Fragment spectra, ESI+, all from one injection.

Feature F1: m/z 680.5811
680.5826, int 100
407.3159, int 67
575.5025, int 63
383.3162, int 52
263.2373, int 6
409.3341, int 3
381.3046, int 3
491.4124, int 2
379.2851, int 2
[M+NH4]+ of TG 38:2, C41H74O6 (rule-based lipid annotation). Sum composition; the individual chains are not resolved. Elutes at 8.6 min.

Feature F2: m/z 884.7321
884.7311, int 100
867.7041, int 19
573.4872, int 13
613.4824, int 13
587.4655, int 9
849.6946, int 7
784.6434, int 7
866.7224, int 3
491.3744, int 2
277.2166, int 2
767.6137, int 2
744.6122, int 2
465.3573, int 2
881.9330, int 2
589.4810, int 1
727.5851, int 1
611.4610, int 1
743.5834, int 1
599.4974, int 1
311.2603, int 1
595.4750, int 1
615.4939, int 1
Ion formula C55H98NO7+; adduct and structure open. Class: Glycerolipids. Elutes at 8.7 min.

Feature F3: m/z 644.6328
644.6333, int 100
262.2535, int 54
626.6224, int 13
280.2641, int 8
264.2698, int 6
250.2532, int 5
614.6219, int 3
Ion formula C43H82NO2+; adduct and structure open. Elutes at 8.7 min.

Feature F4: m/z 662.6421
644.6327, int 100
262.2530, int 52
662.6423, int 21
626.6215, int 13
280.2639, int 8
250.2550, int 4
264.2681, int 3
Likely formula C43H83NO3 ([M+H]+, ion C43H84NO3+). Elutes at 8.7 min.

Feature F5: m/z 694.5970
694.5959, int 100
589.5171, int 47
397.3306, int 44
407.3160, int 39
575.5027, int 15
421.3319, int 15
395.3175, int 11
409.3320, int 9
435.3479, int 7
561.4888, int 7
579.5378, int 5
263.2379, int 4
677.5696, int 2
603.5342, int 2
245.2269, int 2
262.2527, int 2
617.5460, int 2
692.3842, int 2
triacylglycerol; TG 39:2; C42H76O6; [M+NH4]+. Elutes at 8.7 min.

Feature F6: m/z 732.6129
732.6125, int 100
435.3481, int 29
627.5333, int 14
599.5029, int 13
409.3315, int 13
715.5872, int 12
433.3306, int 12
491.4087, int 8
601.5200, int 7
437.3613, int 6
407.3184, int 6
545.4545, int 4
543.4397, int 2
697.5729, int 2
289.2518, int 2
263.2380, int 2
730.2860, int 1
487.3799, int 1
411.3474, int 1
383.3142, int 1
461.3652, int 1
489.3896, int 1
Level 3: TG 42:4 | C45H78O6 | [M+NH4]+. Elutes at 8.7 min.

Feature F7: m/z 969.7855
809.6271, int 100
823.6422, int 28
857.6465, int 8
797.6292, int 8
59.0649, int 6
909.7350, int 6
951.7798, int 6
Ion formula C59H105N2O8+; adduct and structure open. This ion alone may not settle the call. Elutes at 8.8 min.

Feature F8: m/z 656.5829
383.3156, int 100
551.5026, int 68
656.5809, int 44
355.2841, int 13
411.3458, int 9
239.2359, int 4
Likely formula C39H74O6 ([M+NH4]+, ion C39H78NO6+). Elutes at 8.8 min.

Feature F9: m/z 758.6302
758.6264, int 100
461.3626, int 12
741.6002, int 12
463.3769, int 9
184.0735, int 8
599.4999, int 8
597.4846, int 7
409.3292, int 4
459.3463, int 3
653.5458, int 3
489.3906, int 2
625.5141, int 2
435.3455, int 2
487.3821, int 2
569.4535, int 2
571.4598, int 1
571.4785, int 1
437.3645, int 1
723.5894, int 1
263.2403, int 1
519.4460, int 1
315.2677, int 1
C45H85NNaO6+ fits the precursor and fragments; [M+Na]+ of C45H85NO6. Structure not assigned. Elutes at 8.8 min.

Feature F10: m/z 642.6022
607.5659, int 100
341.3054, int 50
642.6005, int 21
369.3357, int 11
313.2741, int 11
Level 3: DG 18:0_18:0 | C39H76O5 | [M+NH4]+. Elutes at 8.8 min.

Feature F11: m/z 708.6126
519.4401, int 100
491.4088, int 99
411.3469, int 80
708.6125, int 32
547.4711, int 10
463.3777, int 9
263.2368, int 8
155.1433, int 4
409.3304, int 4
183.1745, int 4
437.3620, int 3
Lipid: TG 40:2 (C43H78O6, [M+NH4]+). Elutes at 8.8 min.

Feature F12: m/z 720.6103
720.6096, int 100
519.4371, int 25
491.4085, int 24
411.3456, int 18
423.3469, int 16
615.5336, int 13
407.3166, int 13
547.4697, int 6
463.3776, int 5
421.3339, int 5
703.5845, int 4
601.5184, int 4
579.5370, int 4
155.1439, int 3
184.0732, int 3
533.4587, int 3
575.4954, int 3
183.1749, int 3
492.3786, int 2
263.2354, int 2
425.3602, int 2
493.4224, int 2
Level 3: TG 41:3 | C44H78O6 | [M+NH4]+. Elutes at 8.8 min.

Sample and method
Study organism: Homo sapiens/Rattus norvegicus
Sample: method: QTOF positive mode
Title: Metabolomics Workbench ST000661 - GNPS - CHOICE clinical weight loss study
